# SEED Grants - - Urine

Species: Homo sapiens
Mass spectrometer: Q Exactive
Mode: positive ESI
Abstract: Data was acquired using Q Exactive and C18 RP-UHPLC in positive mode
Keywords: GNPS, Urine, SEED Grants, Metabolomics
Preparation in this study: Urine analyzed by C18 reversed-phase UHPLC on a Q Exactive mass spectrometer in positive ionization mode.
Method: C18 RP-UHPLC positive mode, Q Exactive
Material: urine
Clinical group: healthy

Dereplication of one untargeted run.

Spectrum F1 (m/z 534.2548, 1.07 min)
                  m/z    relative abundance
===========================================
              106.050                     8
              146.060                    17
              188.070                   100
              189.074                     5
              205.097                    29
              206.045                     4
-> The ion is C25H36N5O8+. Confidence 0.90.
Fragment ions: 106.050 = C3H8NO3+ | 146.060 = C9H8NO+ | 188.070 = C11H10NO2+ | 205.097 = C11H13N2O2+ | 206.045 = C10H8NO4+

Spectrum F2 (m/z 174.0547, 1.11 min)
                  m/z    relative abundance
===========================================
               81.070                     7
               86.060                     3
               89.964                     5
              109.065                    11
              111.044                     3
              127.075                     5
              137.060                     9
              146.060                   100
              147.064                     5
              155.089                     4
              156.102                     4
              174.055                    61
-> C10H8NO2+; most likely C10H7NO2 as [M+H]+. No structure assigned. Confidence 0.98.
Fragment ions: 146.060 = C9H8NO+ (CO lost) | 174.055 = C10H8NO2+ precursor
Ranked candidates for C10H7NO2 [M+H]+: 2-quinolinecarboxylic acid, O=C(O)c1ccc2ccccc2n1 (0.25) | none of these (0.75)

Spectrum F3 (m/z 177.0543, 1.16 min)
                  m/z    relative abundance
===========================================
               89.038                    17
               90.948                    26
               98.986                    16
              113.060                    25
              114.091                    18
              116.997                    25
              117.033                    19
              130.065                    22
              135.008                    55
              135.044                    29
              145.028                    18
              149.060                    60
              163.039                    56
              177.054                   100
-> The ion is C10H9O3+. Confidence 1.00.
Fragment ions: 89.038 = C7H5+ (C3H4O3 lost) | 117.033 = C8H5O+ (C2H4O2 lost) | 135.044 = C8H7O2+ (C2H2O lost) | 145.028 = C9H5O2+ (CH4O lost) | 149.060 = C9H9O2+ (CO lost) | 163.039 = C9H7O3+ (CH2 lost) | 177.054 = C10H9O3+ precursor
Ranked candidates for C10H10O4 [M+H-H2O]+: IsoFerulic acid, COc1ccc(C=CC(=O)O)cc1O (0.10) | Methyl caffeate, COC(=O)C=Cc1ccc(O)c(O)c1 (0.07) | none of these (0.83)

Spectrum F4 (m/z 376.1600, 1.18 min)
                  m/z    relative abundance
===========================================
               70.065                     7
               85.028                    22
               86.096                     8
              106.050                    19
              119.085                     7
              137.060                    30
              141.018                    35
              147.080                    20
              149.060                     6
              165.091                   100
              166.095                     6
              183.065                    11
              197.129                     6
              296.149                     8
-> Best ion formula, uncertain: C16H26NO9+. Confidence 0.78.
Fragment ions: 85.028 = C4H5O2+ | 119.085 = C9H11+ | 137.060 = C8H9O2+ | 141.018 = C6H5O4+ | 147.080 = C10H11O+ | 149.060 = C9H9O2+ | 165.091 = C10H13O2+ | 183.065 = C9H11O4+ (C7H15NO5 lost) | 296.149 = C15H22NO5+ (CH4O4 lost)

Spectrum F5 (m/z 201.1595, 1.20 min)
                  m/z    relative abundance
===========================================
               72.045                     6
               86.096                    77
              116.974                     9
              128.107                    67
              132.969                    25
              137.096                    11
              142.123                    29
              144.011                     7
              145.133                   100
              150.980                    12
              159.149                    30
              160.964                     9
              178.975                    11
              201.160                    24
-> Level 3: C10H20N2O2 | [M+H]+ | N(CCCCCNC(=O)CC)C(C)=O or isomer.
Fragment ions: 72.045 = C3H6NO+ (C7H15NO lost) | 86.096 = C5H12N+ (C5H9NO2 lost) | 128.107 = C7H14NO+ (C3H7NO lost) | 142.123 = C8H16NO+ (C2H5NO lost) | 145.133 = C7H17N2O+ (C3H4O lost) | 159.149 = C8H19N2O+ (C2H2O lost) | 201.160 = C10H21N2O2+ precursor
